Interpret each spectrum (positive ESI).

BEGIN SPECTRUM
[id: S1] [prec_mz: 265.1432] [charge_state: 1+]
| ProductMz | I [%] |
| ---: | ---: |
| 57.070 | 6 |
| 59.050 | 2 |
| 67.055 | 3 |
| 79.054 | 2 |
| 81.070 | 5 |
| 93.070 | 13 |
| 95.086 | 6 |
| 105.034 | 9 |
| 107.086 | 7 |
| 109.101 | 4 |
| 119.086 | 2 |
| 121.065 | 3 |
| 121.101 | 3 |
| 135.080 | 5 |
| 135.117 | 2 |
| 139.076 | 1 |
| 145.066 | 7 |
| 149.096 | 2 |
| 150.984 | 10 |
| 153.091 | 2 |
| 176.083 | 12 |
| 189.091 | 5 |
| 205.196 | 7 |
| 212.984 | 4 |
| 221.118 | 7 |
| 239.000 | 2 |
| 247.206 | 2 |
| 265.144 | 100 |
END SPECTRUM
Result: Composition C15H21O4+; not identified further. (p = 0.99). tR 5.6 min.
Assigned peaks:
- 57.070 C4H9+
- 59.050 C3H7O+
- 67.055 C5H7+
- 79.054 C6H7+
- 81.070 C6H9+
- 93.070 C7H9+
- 95.086 C7H11+
- 105.034 C7H5O+
- 107.086 C8H11+
- 109.101 C8H13+
- 119.086 C9H11+
- 121.065 C8H9O+
- 121.101 C9H13+
- 135.080 C9H11O+
- 135.117 C10H15+
- 139.076 C8H11O2+
- 145.066 C10H9O+
- 149.096 C10H13O+
- 153.091 C9H13O2+
- 176.083 C11H12O2+•
- 189.091 C12H13O2+ (loss of C3H8O2)
- 221.118 C13H17O3+ (loss of C2H4O)
- 265.144 C15H21O4+ precursor

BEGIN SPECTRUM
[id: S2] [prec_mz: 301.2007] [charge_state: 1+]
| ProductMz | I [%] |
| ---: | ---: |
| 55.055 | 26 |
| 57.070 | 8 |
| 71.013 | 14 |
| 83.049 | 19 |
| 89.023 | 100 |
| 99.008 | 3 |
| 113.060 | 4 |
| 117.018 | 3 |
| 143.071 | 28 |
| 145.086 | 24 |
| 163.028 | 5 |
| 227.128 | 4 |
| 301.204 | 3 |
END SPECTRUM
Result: Composition C16H29O5+; not identified further. Likely class: Fatty Acyls. (p = 0.95). tR 5.6 min.
Candidates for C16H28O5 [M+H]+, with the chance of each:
- 7% C=C(C)COC(CC(=O)OCCCC)C(=O)OCCCC (in silico)
- 3% C=CCCOC(CC(=O)OCCCC)C(=O)OCCCC (in silico)
- 90% none of these
Assigned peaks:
- 55.055 C4H7+
- 57.070 C4H9+
- 71.013 C3H3O2+
- 83.049 C5H7O+
- 89.023 C3H5O3+
- 143.071 C7H11O3+
- 145.086 C7H13O3+
- 301.204 C16H29O5+ precursor

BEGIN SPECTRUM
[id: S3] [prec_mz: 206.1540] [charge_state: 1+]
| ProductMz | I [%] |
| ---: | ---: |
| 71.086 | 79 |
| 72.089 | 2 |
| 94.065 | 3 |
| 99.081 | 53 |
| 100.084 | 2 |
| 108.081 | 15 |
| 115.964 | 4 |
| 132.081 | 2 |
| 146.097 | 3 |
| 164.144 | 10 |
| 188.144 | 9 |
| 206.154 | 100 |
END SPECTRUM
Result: Likely formula C13H19NO ([M+H]+, ion C13H20NO+). (p = 0.89). tR 5.7 min.
Assigned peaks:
- 71.086 C5H11+
- 99.081 C6H11O+
- 108.081 C7H10N+ (loss of C6H10O)
- 146.097 C10H12N+ (loss of C3H8O)
- 164.144 C11H18N+ (loss of C2H2O)
- 188.144 C13H18N+ (loss of H2O)
- 206.154 C13H20NO+ precursor

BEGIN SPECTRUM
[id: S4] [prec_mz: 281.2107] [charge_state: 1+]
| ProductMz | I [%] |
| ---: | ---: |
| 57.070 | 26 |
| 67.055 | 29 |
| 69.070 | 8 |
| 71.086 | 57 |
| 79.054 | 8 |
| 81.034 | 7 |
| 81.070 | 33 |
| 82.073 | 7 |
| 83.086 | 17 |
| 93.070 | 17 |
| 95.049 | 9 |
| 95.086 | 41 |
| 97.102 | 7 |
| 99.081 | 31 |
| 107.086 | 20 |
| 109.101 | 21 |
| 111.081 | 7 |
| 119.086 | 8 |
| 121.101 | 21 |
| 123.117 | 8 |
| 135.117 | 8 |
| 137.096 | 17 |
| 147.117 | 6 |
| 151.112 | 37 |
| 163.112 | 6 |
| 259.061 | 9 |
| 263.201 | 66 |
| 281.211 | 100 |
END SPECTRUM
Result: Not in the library, but it fragments like FA 18:3;O offset by -14.0157 = -CH2. Ion C17H29O3+, neutral C17H28O3. Reads as one CH2 fewer (demethylated form or lower homolog). The scaffold is a hypothesis. tR 5.7 min.
Assigned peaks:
- 57.070 C4H9+
- 67.055 C5H7+
- 69.070 C5H9+
- 71.086 C5H11+
- 79.054 C6H7+
- 81.034 C5H5O+
- 81.070 C6H9+
- 83.086 C6H11+
- 93.070 C7H9+
- 95.049 C6H7O+
- 95.086 C7H11+
- 97.102 C7H13+
- 99.081 C6H11O+
- 107.086 C8H11+
- 109.101 C8H13+
- 111.081 C7H11O+
- 119.086 C9H11+
- 121.101 C9H13+
- 123.117 C9H15+
- 135.117 C10H15+
- 137.096 C9H13O+
- 147.117 C11H15+
- 151.112 C10H15O+
- 163.112 C11H15O+
- 263.201 C17H27O2+ (loss of H2O)
- 281.211 C17H29O3+ precursor

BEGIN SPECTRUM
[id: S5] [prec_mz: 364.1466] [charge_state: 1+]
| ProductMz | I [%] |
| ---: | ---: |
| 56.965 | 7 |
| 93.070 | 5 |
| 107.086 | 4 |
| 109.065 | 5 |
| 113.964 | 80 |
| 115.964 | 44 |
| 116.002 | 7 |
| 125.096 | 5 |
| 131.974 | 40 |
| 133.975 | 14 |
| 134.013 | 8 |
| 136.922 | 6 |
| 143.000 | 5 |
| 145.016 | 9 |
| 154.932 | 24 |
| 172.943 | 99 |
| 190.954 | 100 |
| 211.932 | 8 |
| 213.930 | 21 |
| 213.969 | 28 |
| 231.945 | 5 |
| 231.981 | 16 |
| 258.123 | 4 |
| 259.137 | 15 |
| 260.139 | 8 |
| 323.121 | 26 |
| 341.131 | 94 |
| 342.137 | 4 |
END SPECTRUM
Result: Unassigned. tR 5.7 min.

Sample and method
Instrument: Q Exactive
Method: C18 RP-UHPLC Q Exactive positive
Run type: blank
Data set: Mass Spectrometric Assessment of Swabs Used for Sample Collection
